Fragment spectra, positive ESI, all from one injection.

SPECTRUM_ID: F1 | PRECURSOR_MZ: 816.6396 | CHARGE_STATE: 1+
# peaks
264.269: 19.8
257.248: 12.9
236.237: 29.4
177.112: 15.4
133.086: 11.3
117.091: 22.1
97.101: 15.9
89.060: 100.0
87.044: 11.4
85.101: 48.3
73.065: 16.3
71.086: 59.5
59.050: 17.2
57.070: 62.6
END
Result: Composition C42H90NO13+; not identified further. Likely class: Organooxygen compounds. Retention 543 s.
Assigned peaks: 57.070 C4H9+ | 59.050 C3H7O+ | 71.086 C5H11+ | 73.065 C4H9O+ | 85.101 C6H13+ | 87.044 C4H7O2+ | 89.060 C4H9O2+ | 97.101 C7H13+ | 117.091 C6H13O2+ | 133.086 C6H13O3+ | 177.112 C8H17O4+ | 236.237 C16H30N+ | 257.248 C16H33O2+ | 264.269 C18H34N+

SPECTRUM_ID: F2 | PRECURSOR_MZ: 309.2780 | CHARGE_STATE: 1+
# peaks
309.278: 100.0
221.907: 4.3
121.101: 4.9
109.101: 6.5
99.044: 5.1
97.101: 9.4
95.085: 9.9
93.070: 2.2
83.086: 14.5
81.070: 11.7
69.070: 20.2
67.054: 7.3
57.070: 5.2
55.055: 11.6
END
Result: Composition C20H37O2+; not identified further. Retention 512 s.
Assigned peaks: 55.055 C4H7+ | 57.070 C4H9+ | 67.054 C5H7+ | 69.070 C5H9+ | 81.070 C6H9+ | 83.086 C6H11+ | 93.070 C7H9+ | 95.085 C7H11+ | 97.101 C7H13+ | 99.044 C5H7O2+ | 109.101 C8H13+ | 121.101 C9H13+ | 309.278 C20H37O2+ precursor

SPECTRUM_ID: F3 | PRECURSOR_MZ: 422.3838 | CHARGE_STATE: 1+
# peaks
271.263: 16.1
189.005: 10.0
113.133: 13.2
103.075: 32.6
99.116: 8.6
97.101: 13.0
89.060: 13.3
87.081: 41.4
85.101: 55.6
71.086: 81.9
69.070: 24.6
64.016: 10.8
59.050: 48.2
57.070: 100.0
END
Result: C23H52NO5+; most likely C23H48O5 as [M+NH4]+. No structure assigned. Likely class: Organooxygen compounds. Retention 527 s.
Assigned peaks: 57.070 C4H9+ | 59.050 C3H7O+ | 69.070 C5H9+ | 71.086 C5H11+ | 85.101 C6H13+ | 87.081 C5H11O+ | 97.101 C7H13+ | 99.116 C7H15+ | 103.075 C5H11O2+ | 113.133 C8H17+

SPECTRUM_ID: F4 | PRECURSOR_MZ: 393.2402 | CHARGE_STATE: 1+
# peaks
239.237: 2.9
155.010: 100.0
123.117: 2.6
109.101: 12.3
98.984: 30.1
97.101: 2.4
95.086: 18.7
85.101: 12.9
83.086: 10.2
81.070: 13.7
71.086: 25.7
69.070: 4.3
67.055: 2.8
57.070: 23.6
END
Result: Composition C19H38O6P+; not identified further. Likely class: Glycerophospholipids. Retention 461 s.
Possible structures for C19H37O6P [M+H]+ (probability): CPA(16:0/0:0), CCCCCCCCCCCCCCCC(=O)OCC1COP(=O)(O)O1 (0.30) | other (0.70)
Assigned peaks: 57.070 C4H9+ | 69.070 C5H9+ | 71.086 C5H11+ | 81.070 C6H9+ | 83.086 C6H11+ | 85.101 C6H13+ | 95.086 C7H11+ | 98.984 H4O4P+ | 109.101 C8H13+ | 155.010 C3H8O5P+

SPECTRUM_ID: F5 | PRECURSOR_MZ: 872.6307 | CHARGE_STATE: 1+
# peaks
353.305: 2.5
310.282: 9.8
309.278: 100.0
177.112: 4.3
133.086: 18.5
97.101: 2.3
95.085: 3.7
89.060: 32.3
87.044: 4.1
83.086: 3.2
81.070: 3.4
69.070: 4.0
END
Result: C44H90NO15+; most likely C44H86O15 as [M+NH4]+. No structure assigned. Retention 524 s.
Possible structures for C44H86O15 [M+NH4]+ (probability): CCCCCCCCC=CCCCCCCCC(=O)OCCOCCOCCOCCOCCOCCOCCOCCOCCOCCOCCOCCOCCO (in silico) (0.20) | other (0.80)
Assigned peaks: 87.044 C4H7O2+ | 89.060 C4H9O2+ | 133.086 C6H13O3+ | 177.112 C8H17O4+ | 309.278 C20H37O2+

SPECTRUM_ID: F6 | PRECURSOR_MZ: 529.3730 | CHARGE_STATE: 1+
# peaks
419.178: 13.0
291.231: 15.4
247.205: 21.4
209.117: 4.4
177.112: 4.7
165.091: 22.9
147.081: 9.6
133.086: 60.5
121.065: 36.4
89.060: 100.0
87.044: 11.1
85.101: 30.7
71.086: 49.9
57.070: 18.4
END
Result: C29H53O8+; most likely C29H52O8 as [M+H]+. No structure assigned. Likely class: Phenol ethers. Retention 462 s.
Possible structures for C29H52O8 [M+H]+ (probability): CCCCCCCCCc1ccc(OCCOCCOCCOCCOCCOCCOCCO)cc1 (0.43) | CCCCCCC(C)(C)c1ccc(OCCOCCOCCOCCOCCOCCOCCO)cc1 (0.05) | CCCCCCCCCc1ccccc1OCCOCCOCCOCCOCCOCCOCCO (0.03) | other (0.49)
Assigned peaks: 57.070 C4H9+ | 71.086 C5H11+ | 85.101 C6H13+ | 87.044 C4H7O2+ | 121.065 C8H9O+ | 147.081 C10H11O+ | 165.091 C10H13O2+ | 209.117 C12H17O3+ | 247.205 C17H27O+ | 291.231 C19H31O2+

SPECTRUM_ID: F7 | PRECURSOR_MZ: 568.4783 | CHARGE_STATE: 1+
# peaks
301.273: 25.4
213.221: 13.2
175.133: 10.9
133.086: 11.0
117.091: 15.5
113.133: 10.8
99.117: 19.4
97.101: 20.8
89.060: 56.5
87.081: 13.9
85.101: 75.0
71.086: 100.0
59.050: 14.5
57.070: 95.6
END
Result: C30H66NO8+; most likely C30H62O8 as [M+NH4]+. No structure assigned. Likely class: Organooxygen compounds. Retention 531 s.
Assigned peaks: 57.070 C4H9+ | 59.050 C3H7O+ | 71.086 C5H11+ | 85.101 C6H13+ | 87.081 C5H11O+ | 97.101 C7H13+ | 99.117 C7H15+ | 113.133 C8H17+ | 117.091 C6H13O2+ | 175.133 C9H19O3+ | 213.221 C14H29O+ | 301.273 C18H37O3+

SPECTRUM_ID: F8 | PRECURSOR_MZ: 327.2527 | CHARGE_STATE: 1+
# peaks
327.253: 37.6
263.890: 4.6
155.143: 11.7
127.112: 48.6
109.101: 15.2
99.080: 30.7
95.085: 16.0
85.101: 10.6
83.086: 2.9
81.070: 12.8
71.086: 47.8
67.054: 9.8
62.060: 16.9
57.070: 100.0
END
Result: Composition C19H35O4+; not identified further. Retention 489 s.
Assigned peaks: 57.070 C4H9+ | 67.054 C5H7+ | 71.086 C5H11+ | 81.070 C6H9+ | 85.101 C6H13+ | 95.085 C7H11+ | 99.080 C6H11O+ | 109.101 C8H13+ | 127.112 C8H15O+ | 155.143 C10H19O+ | 327.253 C19H35O4+ precursor

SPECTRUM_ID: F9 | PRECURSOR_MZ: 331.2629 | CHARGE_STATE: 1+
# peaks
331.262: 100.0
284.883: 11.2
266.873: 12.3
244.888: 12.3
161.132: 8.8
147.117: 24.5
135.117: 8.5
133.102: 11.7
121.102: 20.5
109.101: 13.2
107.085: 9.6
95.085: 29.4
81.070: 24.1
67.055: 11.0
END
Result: Composition C22H35O2+; not identified further. Retention 512 s.
Possible structures for C22H34O2 [M+H]+ (probability): 10-[5]-ladderane-decanoic acid, O=C(O)CCCCCCCCCC1CC2C1C1C3C4CCC4C3C21 (0.07) | other (0.93)
Assigned peaks: 67.055 C5H7+ | 81.070 C6H9+ | 95.085 C7H11+ | 107.085 C8H11+ | 109.101 C8H13+ | 121.102 C9H13+ | 133.102 C10H13+ | 135.117 C10H15+ | 147.117 C11H15+ | 161.132 C12H17+ | 331.262 C22H35O2+ precursor

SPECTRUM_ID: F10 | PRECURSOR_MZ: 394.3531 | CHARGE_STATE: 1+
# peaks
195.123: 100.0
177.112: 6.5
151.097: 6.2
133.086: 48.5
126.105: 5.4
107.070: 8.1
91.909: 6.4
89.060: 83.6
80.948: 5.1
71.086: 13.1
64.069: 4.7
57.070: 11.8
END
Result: C21H48NO5+; most likely C21H44O5 as [M+NH4]+. No structure assigned. Likely class: Organooxygen compounds. Retention 487 s.
Possible structures for C21H44O5 [M+NH4]+ (probability): 2-[2-[2-(2-tridecoxyethoxy)ethoxy]ethoxy]ethanol, CCCCCCCCCCCCCOCCOCCOCCOCCO (0.30) | 2-[2-[2-[2-(11-methyldodecoxy)ethoxy]ethoxy]ethoxy]ethanol, CC(C)CCCCCCCCCCOCCOCCOCCOCCO (0.05) | other (0.65)
Assigned peaks: 57.070 C4H9+ | 71.086 C5H11+ | 107.070 C4H11O3+ | 151.097 C6H15O4+ | 195.123 C8H19O5+

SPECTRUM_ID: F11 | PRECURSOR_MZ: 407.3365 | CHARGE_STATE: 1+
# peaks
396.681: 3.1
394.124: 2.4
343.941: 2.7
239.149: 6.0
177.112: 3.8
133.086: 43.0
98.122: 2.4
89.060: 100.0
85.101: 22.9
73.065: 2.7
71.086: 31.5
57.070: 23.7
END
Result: Laureth-5, C22H46O6, [M+H]+, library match (level 2). SMILES C(COCCO)OCCOCCOCCOCCCCCCCCCCCC Branching and double-bond position are not determined by this spectrum. Compound class: Organic oxygen compounds > Organooxygen compounds. Retention 474 s.
Assigned peaks: 57.070 C4H9+ | 71.086 C5H11+ | 73.065 C4H9O+ | 85.101 C6H13+ | 239.149 C10H23O6+

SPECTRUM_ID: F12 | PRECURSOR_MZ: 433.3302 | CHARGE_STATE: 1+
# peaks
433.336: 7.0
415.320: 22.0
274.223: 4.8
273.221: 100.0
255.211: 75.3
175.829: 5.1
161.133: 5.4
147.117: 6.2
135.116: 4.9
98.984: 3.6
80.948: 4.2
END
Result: Composition C27H45O4+; not identified further. Retention 475 s.
Assigned peaks: 147.117 C11H15+ | 161.133 C12H17+ | 255.211 C19H27+ | 273.221 C19H29O+ | 415.320 C27H43O3+ | 433.336 C27H45O4+ precursor

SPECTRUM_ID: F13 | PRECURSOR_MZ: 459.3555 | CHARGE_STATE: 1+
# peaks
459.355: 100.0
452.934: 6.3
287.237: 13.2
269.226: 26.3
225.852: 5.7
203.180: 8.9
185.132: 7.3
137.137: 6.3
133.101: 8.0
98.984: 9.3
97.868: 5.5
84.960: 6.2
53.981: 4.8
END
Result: Unknown. Retention 446 s.

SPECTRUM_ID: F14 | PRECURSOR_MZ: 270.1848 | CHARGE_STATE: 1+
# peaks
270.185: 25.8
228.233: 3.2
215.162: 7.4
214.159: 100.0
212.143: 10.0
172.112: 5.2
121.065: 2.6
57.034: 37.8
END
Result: C18H24NO+; most likely C18H23NO as [M+H]+. No structure assigned. Retention 463 s.
Assigned peaks: 57.034 C3H5O+ | 172.112 C12H14N+ | 212.143 C15H18N+ | 214.159 C15H20N+ | 270.185 C18H24NO+ precursor

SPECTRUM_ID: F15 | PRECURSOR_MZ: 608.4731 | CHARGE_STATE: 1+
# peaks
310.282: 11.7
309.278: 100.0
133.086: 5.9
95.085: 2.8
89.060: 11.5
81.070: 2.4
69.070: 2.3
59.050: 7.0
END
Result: C32H66NO9+; most likely C32H62O9 as [M+NH4]+. No structure assigned. Likely class: Fatty Acyls. Retention 531 s.
Possible structures for C32H62O9 [M+NH4]+ (probability): CCCCCCCCC=CCCCCCCCC(=O)OCCOCCOCCOCCOCCOCCOCCO (in silico) (0.17) | other (0.83)
Assigned peaks: 59.050 C3H7O+ | 309.278 C20H37O2+

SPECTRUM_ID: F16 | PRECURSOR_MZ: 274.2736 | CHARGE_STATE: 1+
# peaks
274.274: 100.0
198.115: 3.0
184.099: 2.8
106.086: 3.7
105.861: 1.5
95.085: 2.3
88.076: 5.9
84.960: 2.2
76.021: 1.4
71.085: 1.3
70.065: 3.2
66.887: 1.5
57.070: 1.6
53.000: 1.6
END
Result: Composition C16H36NO2+; not identified further. Retention 449 s.
Possible structures (probability): Palmitic acid, CCCCCCCCCCCCCCCC(=O)O as [M+NH4]+ (0.30) | Lauryldiethanolamine, CCCCCCCCCCCCN(CCO)CCO as [M+H]+ (0.25) | Methyl pentadecanoate, CCCCCCCCCCCCCCC(=O)OC as [M+NH4]+ (0.04) | other (0.41)
Assigned peaks: 57.070 C4H9+ | 70.065 C4H8N+ | 71.085 C5H11+ | 88.076 C4H10NO+ | 95.085 C7H11+ | 106.086 C4H12NO2+ | 274.274 C16H36NO2+ precursor

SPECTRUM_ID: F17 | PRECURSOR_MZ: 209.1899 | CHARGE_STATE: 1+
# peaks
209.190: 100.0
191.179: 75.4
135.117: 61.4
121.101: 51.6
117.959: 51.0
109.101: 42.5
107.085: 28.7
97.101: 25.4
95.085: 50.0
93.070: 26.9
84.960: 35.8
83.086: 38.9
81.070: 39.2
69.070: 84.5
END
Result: Composition C14H25O+; not identified further. Likely class: Fatty Acyls. Retention 452 s.
Assigned peaks: 69.070 C5H9+ | 81.070 C6H9+ | 83.086 C6H11+ | 93.070 C7H9+ | 95.085 C7H11+ | 97.101 C7H13+ | 107.085 C8H11+ | 109.101 C8H13+ | 121.101 C9H13+ | 135.117 C10H15+ | 191.179 C14H23+ | 209.190 C14H25O+ precursor

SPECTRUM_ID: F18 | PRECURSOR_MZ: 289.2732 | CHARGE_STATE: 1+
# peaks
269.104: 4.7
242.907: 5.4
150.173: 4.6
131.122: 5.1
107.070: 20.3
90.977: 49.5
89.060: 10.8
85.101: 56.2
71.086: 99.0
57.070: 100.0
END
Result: C17H37O3+; most likely C17H36O3 as [M+H]+. No structure assigned. Retention 470 s.
Possible structures for C17H36O3 [M+H]+ (probability): 2-(2-tridecoxyethoxy)ethanol, CCCCCCCCCCCCCOCCOCCO (0.28) | 2-[2-(11-methyldodecoxy)ethoxy]ethanol, CC(C)CCCCCCCCCCOCCOCCO (0.06) | CCC(C)CCCCCCCCCOCCOCCO (in silico) (0.03) | other (0.63)
Assigned peaks: 57.070 C4H9+ | 71.086 C5H11+ | 85.101 C6H13+ | 107.070 C4H11O3+

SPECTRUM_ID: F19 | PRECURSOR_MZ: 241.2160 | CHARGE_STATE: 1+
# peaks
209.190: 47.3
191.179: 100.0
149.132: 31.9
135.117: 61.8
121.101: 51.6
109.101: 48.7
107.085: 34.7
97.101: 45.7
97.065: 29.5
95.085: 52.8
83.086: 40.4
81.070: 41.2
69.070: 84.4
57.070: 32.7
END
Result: C15H29O2+; most likely C15H28O2 as [M+H]+. No structure assigned. Likely class: Fatty Acyls. Retention 456 s.
Assigned peaks: 57.070 C4H9+ | 69.070 C5H9+ | 81.070 C6H9+ | 83.086 C6H11+ | 95.085 C7H11+ | 97.065 C6H9O+ | 97.101 C7H13+ | 107.085 C8H11+ | 109.101 C8H13+ | 121.101 C9H13+ | 191.179 C14H23+ | 209.190 C14H25O+

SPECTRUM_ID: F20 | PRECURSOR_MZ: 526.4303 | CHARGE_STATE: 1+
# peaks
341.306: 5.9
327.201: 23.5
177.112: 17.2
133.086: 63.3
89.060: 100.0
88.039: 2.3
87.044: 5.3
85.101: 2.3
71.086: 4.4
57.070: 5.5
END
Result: C27H60NO8+; most likely C27H56O8 as [M+NH4]+. No structure assigned. Likely class: Organooxygen compounds. Retention 484 s.
Possible structures for C27H56O8 [M+NH4]+ (probability): CCCCCCCCCCCCCOCCOCCOCCOCCOCCOCCOCCO (0.19) | CCCCCCCCCCCC(C)OCCOCCOCCOCCOCCOCCOCCO (in silico) (0.10) | other (0.71)
Assigned peaks: 57.070 C4H9+ | 71.086 C5H11+ | 87.044 C4H7O2+ | 327.201 C14H31O8+

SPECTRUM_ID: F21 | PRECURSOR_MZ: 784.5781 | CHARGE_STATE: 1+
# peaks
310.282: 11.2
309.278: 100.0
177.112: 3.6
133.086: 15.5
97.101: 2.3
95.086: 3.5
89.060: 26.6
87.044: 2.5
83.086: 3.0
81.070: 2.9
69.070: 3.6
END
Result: C40H82NO13+; most likely C40H78O13 as [M+NH4]+. No structure assigned. Retention 527 s.
Possible structures for C40H78O13 [M+NH4]+ (probability): CCCCCCCCC=CCCCCCCCC(=O)OCCOCCOCCOCCOCCOCCOCCOCCOCCOCCOCCO (in silico) (0.20) | other (0.80)
Assigned peaks: 89.060 C4H9O2+ | 133.086 C6H13O3+ | 309.278 C20H37O2+

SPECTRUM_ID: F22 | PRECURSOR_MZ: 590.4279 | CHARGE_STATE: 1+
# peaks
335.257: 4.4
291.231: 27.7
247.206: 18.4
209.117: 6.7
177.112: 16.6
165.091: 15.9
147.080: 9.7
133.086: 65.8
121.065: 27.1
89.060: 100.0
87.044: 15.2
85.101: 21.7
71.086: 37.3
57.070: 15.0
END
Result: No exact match. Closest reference: Nonoxynol-9, CCCCCCCCCc1ccc(OCCOCCOCCOCCOCCOCCOCCOCCOCCO)cc1 ([M+NH4]+ 634.4525), shifted by -44.0262 (-C2H4O). That gives C31H56O9 ([M+NH4]+). Retention 458 s.
Assigned peaks: 57.070 C4H9+ | 71.086 C5H11+ | 85.101 C6H13+ | 87.044 C4H7O2+ | 121.065 C8H9O+ | 147.080 C10H11O+ | 165.091 C10H13O2+ | 209.117 C12H17O3+ | 247.206 C17H27O+ | 291.231 C19H31O2+

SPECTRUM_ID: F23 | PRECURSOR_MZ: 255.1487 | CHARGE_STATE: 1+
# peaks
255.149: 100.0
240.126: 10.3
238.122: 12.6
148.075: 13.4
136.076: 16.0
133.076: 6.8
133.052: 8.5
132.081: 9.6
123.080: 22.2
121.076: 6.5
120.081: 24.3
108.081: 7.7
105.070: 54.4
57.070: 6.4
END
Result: C16H19N2O+; most likely C16H18N2O as [M+H]+. No structure assigned. Retention 460 s.
Assigned peaks: 57.070 C4H9+ | 105.070 C8H9+ | 108.081 C7H10N+ | 120.081 C8H10N+ | 121.076 C7H9N2+ | 123.080 C8H11O+ | 132.081 C9H10N+ | 133.052 C8H7NO+• | 133.076 C8H9N2+ | 136.076 C8H10NO+ | 148.075 C9H10NO+ | 238.122 C16H16NO+ | 240.126 C15H16N2O+• | 255.149 C16H19N2O+ precursor

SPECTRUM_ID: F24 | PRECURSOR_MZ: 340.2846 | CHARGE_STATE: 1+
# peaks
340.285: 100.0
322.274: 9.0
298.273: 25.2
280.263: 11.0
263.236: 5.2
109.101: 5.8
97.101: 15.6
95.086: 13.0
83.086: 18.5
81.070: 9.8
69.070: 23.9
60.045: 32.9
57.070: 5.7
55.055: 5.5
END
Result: C20H38NO3+; most likely C20H37NO3 as [M+H]+. No structure assigned. Likely class: Fatty Acyls. Retention 477 s.
Assigned peaks: 55.055 C4H7+ | 57.070 C4H9+ | 60.045 C2H6NO+ | 69.070 C5H9+ | 81.070 C6H9+ | 83.086 C6H11+ | 95.086 C7H11+ | 97.101 C7H13+ | 109.101 C8H13+ | 263.236 C18H31O+ | 280.263 C18H34NO+ | 298.273 C18H36NO2+ | 322.274 C20H36NO2+ | 340.285 C20H38NO3+ precursor

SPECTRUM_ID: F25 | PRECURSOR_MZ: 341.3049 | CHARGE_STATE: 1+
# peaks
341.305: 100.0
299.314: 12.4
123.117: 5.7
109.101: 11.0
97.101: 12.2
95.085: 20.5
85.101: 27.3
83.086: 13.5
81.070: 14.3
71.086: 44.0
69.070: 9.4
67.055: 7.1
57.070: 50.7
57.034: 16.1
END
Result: Composition C21H41O3+; not identified further. Likely class: Glycerolipids. Retention 535 s.
Assigned peaks: 57.034 C3H5O+ | 57.070 C4H9+ | 67.055 C5H7+ | 69.070 C5H9+ | 71.086 C5H11+ | 81.070 C6H9+ | 83.086 C6H11+ | 85.101 C6H13+ | 95.085 C7H11+ | 97.101 C7H13+ | 109.101 C8H13+ | 123.117 C9H15+ | 341.305 C21H41O3+ precursor

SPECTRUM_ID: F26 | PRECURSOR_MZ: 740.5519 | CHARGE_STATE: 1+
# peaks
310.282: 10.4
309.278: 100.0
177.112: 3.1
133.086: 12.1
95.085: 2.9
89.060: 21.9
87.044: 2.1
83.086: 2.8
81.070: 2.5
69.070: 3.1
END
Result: C38H78NO12+; most likely C38H74O12 as [M+NH4]+. No structure assigned. Likely class: Fatty Acyls. Retention 527 s.
Possible structures for C38H74O12 [M+NH4]+ (probability): CCCCCCCCC=CCCCCCCCC(=O)OCCOCCOCCOCCOCCOCCOCCOCCOCCOCCO (in silico) (0.22) | other (0.78)
Assigned peaks: 89.060 C4H9O2+ | 133.086 C6H13O3+ | 309.278 C20H37O2+

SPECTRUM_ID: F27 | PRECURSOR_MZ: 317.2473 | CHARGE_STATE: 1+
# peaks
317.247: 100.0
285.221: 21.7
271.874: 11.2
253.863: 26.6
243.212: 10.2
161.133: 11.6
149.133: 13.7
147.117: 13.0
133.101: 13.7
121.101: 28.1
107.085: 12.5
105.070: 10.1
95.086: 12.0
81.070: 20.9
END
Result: Composition C21H33O2+; not identified further. Retention 480 s.
Assigned peaks: 81.070 C6H9+ | 95.086 C7H11+ | 105.070 C8H9+ | 107.085 C8H11+ | 121.101 C9H13+ | 133.101 C10H13+ | 147.117 C11H15+ | 149.133 C11H17+ | 161.133 C12H17+ | 285.221 C20H29O+ | 317.247 C21H33O2+ precursor

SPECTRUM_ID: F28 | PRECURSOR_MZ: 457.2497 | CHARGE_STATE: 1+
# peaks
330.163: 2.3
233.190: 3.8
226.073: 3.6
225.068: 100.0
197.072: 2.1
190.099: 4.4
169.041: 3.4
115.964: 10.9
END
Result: Unassigned. Retention 507 s.

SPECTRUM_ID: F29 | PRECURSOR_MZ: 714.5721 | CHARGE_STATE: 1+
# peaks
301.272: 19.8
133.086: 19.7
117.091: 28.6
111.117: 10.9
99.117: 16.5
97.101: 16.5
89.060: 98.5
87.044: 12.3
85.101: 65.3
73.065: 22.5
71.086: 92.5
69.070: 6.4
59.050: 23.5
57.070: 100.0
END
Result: C37H80NO11+; most likely C37H76O11 as [M+NH4]+. No structure assigned. Likely class: Organooxygen compounds. Retention 536 s.
Assigned peaks: 57.070 C4H9+ | 59.050 C3H7O+ | 69.070 C5H9+ | 71.086 C5H11+ | 73.065 C4H9O+ | 85.101 C6H13+ | 87.044 C4H7O2+ | 97.101 C7H13+ | 99.117 C7H15+ | 111.117 C8H15+ | 117.091 C6H13O2+ | 301.272 C18H37O3+

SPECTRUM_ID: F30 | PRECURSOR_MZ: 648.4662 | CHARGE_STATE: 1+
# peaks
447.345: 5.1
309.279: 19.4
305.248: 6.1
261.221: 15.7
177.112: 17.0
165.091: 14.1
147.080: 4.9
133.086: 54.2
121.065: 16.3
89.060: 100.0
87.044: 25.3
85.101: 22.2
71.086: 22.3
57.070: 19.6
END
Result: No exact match. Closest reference: Nonoxynol-9, CCCCCCCCCc1ccc(OCCOCCOCCOCCOCCOCCOCCOCCOCCO)cc1 ([M+NH4]+ 634.4525), shifted by +14.0157 (+CH2). So [M+NH4]+ of C34H62O10. Likely change: one more CH2 (methylated form or homolog). Treat the relationship as a lead only. Retention 473 s.
Assigned peaks: 57.070 C4H9+ | 71.086 C5H11+ | 85.101 C6H13+ | 87.044 C4H7O2+ | 121.065 C8H9O+ | 147.080 C10H11O+ | 165.091 C10H13O2+ | 261.221 C18H29O+ | 305.248 C20H33O2+

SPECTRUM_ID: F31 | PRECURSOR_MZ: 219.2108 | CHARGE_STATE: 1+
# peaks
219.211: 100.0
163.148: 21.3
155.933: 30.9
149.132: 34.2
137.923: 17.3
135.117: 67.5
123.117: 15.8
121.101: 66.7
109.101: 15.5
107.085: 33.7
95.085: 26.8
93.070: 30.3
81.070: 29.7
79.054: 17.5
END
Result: Composition C16H27+; not identified further. Retention 492 s.
Assigned peaks: 79.054 C6H7+ | 81.070 C6H9+ | 93.070 C7H9+ | 95.085 C7H11+ | 107.085 C8H11+ | 109.101 C8H13+ | 121.101 C9H13+ | 123.117 C9H15+ | 135.117 C10H15+ | 149.132 C11H17+ | 163.148 C12H19+ | 219.211 C16H27+ precursor

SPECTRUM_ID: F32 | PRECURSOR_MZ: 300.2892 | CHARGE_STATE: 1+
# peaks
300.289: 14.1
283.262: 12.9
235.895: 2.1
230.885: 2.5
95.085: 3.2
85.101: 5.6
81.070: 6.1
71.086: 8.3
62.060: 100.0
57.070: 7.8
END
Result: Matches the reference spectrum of Palmitoylethanolamide. Formula C18H37NO2, ion [M+H]+, structure CCCCCCCCCCCCCCCC(=O)NCCO. Lipid shorthand: NAE 16:0. Branching and double-bond position are not determined by this spectrum. Class: Carboximidic acids and derivatives. Retention 479 s.
Assigned peaks: 57.070 C4H9+ | 62.060 C2H8NO+ | 71.086 C5H11+ | 81.070 C6H9+ | 85.101 C6H13+ | 95.085 C7H11+ | 283.262 C18H35O2+ | 300.289 C18H38NO2+ precursor

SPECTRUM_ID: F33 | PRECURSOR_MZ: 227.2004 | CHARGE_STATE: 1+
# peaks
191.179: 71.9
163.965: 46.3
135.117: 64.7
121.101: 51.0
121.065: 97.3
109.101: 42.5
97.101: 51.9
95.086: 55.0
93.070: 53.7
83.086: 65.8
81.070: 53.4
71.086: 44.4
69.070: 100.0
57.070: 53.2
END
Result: Composition C14H27O2+; not identified further. Likely class: Fatty Acyls. Retention 463 s.
Assigned peaks: 57.070 C4H9+ | 69.070 C5H9+ | 71.086 C5H11+ | 81.070 C6H9+ | 83.086 C6H11+ | 93.070 C7H9+ | 95.086 C7H11+ | 97.101 C7H13+ | 109.101 C8H13+ | 121.101 C9H13+ | 191.179 C14H23+

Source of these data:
Source given for the study: food fermentation metagenome
MS platform: Q Exactive
Preparation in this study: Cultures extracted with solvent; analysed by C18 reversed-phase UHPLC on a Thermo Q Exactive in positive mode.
Treatment: monoculture
Method: C18 RP-UHPLC positive, Q Exactive
Project: cheese cultures - Jan 2018
